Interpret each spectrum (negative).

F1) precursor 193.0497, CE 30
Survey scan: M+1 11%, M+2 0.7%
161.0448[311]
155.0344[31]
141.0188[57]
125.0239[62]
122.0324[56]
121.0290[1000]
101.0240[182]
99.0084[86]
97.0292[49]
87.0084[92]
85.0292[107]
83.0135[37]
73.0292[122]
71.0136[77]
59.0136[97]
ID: Main product ions: 121.0290 C7H5O2-, 101.0240 C4H5O3-, 73.0292 C3H5O2-. Ion C10H9O4-, likely [M-H]- of C10H10O4; structure open. Retention 203 s.

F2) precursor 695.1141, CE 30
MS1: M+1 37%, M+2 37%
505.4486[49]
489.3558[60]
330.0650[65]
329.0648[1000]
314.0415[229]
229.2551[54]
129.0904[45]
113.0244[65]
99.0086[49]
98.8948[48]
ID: The ion is C34H28ClO14-. Another ion of the same compound would help confirm this. Retention 212 s.

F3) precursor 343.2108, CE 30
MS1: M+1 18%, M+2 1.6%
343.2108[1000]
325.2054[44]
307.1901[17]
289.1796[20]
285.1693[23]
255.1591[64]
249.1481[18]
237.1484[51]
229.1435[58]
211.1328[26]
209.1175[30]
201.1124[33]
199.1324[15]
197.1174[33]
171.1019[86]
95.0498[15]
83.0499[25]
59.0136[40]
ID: Fragments: 255.1591 C14H23O4-, 229.1435 C12H21O4-, 171.1019 C9H15O3-. The ion is C18H31O6-. Class: Fatty Acyls. Retention 204 s.

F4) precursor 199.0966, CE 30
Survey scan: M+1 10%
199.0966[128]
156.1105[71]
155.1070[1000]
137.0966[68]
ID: Peaks explained: 155.1070 C9H15O2-, 137.0966 C9H13O-. Ion C10H15O4-, likely [M-H]- of C10H16O4; structure open. Retention 206 s.
Ranked candidates for C10H16O4 [M-H]-: 2,7-dimethyloct-4-enedioic acid, CC(CC=CCC(C)C(=O)O)C(=O)O, p=11%; 2,6R-Dimethyl-2E-octen-1,8-dioic acid, CC(=CCCC(C)CC(=O)O)C(=O)O, p=7%; something else, p=82%

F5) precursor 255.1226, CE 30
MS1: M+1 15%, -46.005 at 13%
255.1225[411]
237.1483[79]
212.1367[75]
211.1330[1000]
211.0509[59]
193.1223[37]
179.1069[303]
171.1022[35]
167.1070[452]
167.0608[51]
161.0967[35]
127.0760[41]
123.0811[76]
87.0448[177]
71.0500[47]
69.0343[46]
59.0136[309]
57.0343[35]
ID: Fragments: 211.1330 C12H19O3-, 167.1070 C10H15O2-, 59.0136 C2H3O2-. The ion is C13H19O5-. Retention 214 s.

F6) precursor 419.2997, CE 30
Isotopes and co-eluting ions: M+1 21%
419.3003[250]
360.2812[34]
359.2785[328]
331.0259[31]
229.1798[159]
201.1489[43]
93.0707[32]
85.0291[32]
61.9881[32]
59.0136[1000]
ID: Peaks explained: 359.2785 C20H39O5-, 229.1798 C13H25O3-, 59.0136 C2H3O2-. Precursor ion composition C22H43O7-; no structure assigned. Retention 215 s.

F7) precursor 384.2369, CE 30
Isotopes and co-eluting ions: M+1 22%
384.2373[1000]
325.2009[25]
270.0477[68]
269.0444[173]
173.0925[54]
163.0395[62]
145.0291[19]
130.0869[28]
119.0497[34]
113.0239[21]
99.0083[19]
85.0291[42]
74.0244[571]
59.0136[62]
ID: Peaks explained: 163.0395 C9H7O3-, 74.0244 C2H4NO2-, 59.0136 C2H3O2-. Ion C20H34NO6-, likely [M-H]- of C20H35NO6; structure open. Class: Carboxylic acids and derivatives. Retention 212 s.

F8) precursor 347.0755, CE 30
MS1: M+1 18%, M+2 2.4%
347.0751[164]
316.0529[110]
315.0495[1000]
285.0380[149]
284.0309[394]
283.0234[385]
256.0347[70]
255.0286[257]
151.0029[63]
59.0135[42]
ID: Assigned ions: 315.0495 C16H11O7-, 59.0135 C2H3O2-. Ion C17H15O8-, likely [M-H]- of C17H16O8; structure open. Retention 202 s.
Ranked candidates for C17H16O8 [M-H]-: COC1(O)C(=O)c2c(O)cc(O)cc2OC1(OC)c1ccc(O)cc1 (in silico), p=19%; something else, p=81%

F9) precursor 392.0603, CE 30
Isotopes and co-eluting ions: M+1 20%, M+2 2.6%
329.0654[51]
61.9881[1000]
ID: Formula only (level 4): ion C17H14NO10-; adduct uncertain. Retention 212 s.

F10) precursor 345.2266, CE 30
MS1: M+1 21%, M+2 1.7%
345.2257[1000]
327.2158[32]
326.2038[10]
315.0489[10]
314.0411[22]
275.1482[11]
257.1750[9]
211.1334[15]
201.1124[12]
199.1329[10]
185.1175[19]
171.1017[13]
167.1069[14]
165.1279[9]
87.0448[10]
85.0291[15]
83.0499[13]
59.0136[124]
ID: Main product ions: 327.2158 C18H31O5-, 211.1334 C12H19O3-, 185.1175 C10H17O3-, 59.0136 C2H3O2-. Ion C18H33O6-, likely [M-H]- of C18H34O6; structure open. Retention 210 s.

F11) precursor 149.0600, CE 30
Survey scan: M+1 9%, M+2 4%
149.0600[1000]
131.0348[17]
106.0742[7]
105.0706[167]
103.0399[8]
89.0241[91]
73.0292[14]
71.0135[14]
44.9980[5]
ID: Ion C9H9O2-, likely [M-H]- of C9H10O2; structure open. Retention 213 s.
Ranked candidates for C9H10O2 [M-H]-: Hydrocinnamic acid, O=C(O)CCc1ccccc1, p=22%; 2,4-dimethylbenzoic acid, Cc1ccc(C(=O)O)c(C)c1, p=10%; 3,4-Dimethylbenzoic acid, Cc1ccc(C(=O)O)cc1C, p=9%; 2,3-dimethylbenzoic acid, Cc1cccc(C(=O)O)c1C, p=8%; 3,5-dimethylbenzoic acid, Cc1cc(C)cc(C(=O)O)c1, p=6%; something else, p=45%

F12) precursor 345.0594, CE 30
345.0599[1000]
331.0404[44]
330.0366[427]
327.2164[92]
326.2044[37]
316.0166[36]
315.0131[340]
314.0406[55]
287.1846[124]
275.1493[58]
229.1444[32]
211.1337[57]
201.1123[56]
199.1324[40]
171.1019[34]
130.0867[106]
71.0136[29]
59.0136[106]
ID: Fragment formulas: 71.0136 C3H3O2-, 59.0136 C2H3O2-. The ion is C17H13O8-. Retention 213 s.

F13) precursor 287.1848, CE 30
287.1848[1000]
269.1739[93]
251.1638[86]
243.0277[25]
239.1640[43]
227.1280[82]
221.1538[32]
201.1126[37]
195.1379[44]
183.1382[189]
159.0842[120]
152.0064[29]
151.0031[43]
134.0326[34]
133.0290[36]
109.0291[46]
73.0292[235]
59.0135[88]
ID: Assigned ions: 269.1739 C15H25O4-, 183.1382 C11H19O2-, 73.0292 C3H5O2-, 59.0135 C2H3O2-. The ion is C15H27O5-. Retention 211 s.
Ranked candidates for C15H28O5 [M-H]-: guaiane-4,5,10,11,12-pentaol, CC(O)(CO)C1CCC(C)(O)C2CCC(C)(O)C2(O)C1, p=19%; Penicieudesmol F, CC1CC(O)C(O)C2(C)CCC(C(C)(O)CO)CC12O, p=18%; something else, p=63%

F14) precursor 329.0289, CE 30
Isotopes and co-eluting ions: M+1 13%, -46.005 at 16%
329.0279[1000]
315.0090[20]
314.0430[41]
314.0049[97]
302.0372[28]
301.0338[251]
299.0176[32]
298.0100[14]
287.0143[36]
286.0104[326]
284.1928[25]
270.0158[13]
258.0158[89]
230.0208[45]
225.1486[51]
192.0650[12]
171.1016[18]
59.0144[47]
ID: The ion is C16H9O8-. Retention 205 s.

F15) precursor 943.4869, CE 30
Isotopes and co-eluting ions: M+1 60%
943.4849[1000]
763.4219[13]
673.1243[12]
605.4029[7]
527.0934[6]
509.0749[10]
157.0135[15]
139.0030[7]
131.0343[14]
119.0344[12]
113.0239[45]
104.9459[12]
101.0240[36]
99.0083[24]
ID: Main product ions: 763.4219 C41H63O13-, 157.0135 C6H5O5-, 131.0343 C5H7O4-, 113.0239 C5H5O3-, 101.0240 C4H5O3-, 99.0083 C4H3O3-. Ion C47H75O19-, likely [M-H]- of C47H76O19; structure open. Retention 207 s.

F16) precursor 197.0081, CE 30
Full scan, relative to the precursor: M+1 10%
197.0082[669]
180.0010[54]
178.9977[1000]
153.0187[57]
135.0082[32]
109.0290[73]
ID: Assigned ions: 153.0187 C7H5O4-, 109.0290 C6H5O2-. Ion C8H5O6-, likely [M-H]- of C8H6O6; structure open. Class: Benzene and substituted derivatives. Retention 209 s.
Ranked candidates for C8H6O6 [M-H]-: 4,6-dihydroxybenzene-1,3-dicarboxylic acid, O=C(O)c1cc(C(=O)O)c(O)cc1O, p=6%; 2,4-dihydroxybenzene-1,3-dicarboxylic acid, O=C(O)c1ccc(O)c(C(=O)O)c1O, p=6%; something else, p=88%

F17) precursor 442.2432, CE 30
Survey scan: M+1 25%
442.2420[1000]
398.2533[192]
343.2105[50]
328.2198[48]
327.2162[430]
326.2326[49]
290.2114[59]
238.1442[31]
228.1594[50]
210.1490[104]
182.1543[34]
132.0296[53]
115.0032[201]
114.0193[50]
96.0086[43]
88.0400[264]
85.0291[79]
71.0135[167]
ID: Fragments: 327.2162 C18H31O5-, 115.0032 C4H3O4-, 88.0400 C3H6NO2-. Ion C22H36NO8-, likely [M-H]- of C22H37NO8; structure open. Class: Carboxylic acids and derivatives. Retention 215 s.

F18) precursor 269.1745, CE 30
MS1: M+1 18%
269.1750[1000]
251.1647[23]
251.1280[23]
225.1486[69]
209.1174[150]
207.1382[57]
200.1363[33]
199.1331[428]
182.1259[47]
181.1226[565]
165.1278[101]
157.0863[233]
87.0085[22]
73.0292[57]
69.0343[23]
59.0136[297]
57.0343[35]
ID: Peaks explained: 199.1331 C11H19O3-, 181.1226 C11H17O2-, 59.0136 C2H3O2-. The ion is C15H25O4-. Retention 210 s.

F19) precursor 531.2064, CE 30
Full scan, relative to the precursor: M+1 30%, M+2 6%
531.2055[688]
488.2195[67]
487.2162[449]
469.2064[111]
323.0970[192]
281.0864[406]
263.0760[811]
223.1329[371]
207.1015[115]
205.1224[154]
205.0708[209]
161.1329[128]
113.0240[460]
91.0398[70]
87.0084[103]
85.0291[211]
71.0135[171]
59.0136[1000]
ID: Assigned ions: 487.2162 C23H35O11-, 263.0760 C10H15O8-, 113.0240 C5H5O3-, 59.0136 C2H3O2-. Ion C24H35O13-, likely [M-H]- of C24H36O13; structure open. Retention 202 s.

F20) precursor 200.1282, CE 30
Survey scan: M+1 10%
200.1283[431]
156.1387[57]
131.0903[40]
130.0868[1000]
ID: Fragments: 156.1387 C9H18NO-, 130.0868 C6H12NO2-. Ion C10H18NO3-, likely [M-H]- of C10H19NO3; structure open. Class: Carboxylic acids and derivatives. Retention 201 s.
Ranked candidates for C10H19NO3 [M-H]-: C4:0 N-Acyl Leucine, CCCC(=O)NC(CC(C)C)C(=O)O, p=19%; N-butyryl-isoleucine, CCCC(=O)NC(C(=O)O)C(C)CC, p=3%; something else, p=78%

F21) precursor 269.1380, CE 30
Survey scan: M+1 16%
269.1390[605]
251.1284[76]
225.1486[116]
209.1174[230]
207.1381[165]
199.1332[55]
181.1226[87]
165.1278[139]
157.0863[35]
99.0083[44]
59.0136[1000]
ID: Fragments: 225.1486 C13H21O3-, 209.1174 C12H17O3-, 207.1381 C13H19O2-, 181.1226 C11H17O2-, 165.1278 C11H17O-, 59.0136 C2H3O2-. The ion is C14H21O5-. Retention 212 s.

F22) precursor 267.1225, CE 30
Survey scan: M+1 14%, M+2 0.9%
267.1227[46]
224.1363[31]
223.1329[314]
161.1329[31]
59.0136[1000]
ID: Peaks explained: 223.1329 C13H19O3-, 59.0136 C2H3O2-. The ion is C14H19O5-. Retention 204 s.

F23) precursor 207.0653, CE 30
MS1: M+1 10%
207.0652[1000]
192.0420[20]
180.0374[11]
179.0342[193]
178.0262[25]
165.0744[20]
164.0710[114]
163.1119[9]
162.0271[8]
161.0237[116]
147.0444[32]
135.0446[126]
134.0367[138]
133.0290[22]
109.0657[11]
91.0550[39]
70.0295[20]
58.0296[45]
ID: Formula C11H12O4, ion [M-H]-. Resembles Ethyl caffeate (CCOC(=O)C=Cc1ccc(O)c(O)c1) but not peak for peak; possibly an isomer. (Phenylpropanoids and polyketides > Cinnamic acids and derivatives). Retention 209 s.

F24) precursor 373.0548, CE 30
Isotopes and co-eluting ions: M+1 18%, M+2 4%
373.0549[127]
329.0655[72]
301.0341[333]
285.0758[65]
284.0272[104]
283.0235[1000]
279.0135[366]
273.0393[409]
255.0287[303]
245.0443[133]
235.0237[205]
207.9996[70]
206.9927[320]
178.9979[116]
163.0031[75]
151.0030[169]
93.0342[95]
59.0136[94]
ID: Ion C18H13O9-, likely [M-H]- of C18H14O9; structure open. Retention 214 s.

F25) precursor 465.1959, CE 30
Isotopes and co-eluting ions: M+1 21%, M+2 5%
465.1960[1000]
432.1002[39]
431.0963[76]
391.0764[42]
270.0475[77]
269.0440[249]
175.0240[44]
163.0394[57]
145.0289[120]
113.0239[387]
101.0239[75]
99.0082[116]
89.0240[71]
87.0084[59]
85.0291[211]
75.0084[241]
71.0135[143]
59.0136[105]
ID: Peaks explained: 113.0239 C5H5O3-, 85.0291 C4H5O2-, 75.0084 C2H3O3-. Ion C20H33O12-, likely [M-H]- of C20H34O12; structure open. Retention 201 s.

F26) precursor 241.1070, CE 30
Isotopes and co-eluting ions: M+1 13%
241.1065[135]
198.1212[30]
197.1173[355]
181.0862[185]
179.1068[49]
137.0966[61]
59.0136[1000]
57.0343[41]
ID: Peaks explained: 197.1173 C11H17O3-, 59.0136 C2H3O2-. The ion is C12H17O5-. Retention 202 s.

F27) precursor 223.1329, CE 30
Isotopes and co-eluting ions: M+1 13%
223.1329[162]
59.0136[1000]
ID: Ion C13H19O3-, likely [M-H]- of C13H20O3; structure open. Retention 205 s.

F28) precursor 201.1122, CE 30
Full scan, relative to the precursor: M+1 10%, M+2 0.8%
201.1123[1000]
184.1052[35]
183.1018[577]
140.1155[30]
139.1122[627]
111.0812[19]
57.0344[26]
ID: Peaks explained: 183.1018 C10H15O3-, 139.1122 C9H15O-. Neutral formula C10H18O4 ([M-H]-); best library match Sebacic acid, SMILES O=C(O)CCCCCCCCC(=O)O. Compound class: Lipids and lipid-like molecules / Fatty Acyls. Retention 213 s.

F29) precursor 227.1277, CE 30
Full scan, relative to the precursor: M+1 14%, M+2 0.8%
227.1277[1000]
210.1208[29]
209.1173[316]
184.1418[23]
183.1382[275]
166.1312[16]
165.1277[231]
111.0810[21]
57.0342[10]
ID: Fragments: 209.1173 C12H17O3-, 183.1382 C11H19O2-, 165.1277 C11H17O-, 111.0810 C7H11O-. The ion is C12H19O4-. Retention 209 s.

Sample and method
Organism: Medicago sativa (alfalfa silage)
Mass spectrometer: Thermo Orbitrap Exploris 120
Preparation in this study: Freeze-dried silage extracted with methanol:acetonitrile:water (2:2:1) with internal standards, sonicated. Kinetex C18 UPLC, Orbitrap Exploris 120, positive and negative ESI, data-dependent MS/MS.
This injection: method: negative mode; treatment: no inoculation (water spray control); material: alfalfa silage; chromatography: Reversed phase; Phenomenex Kinetex HILIC (50 x 2.1 mm, 2.6 μm); sample source: CK Silage
Project: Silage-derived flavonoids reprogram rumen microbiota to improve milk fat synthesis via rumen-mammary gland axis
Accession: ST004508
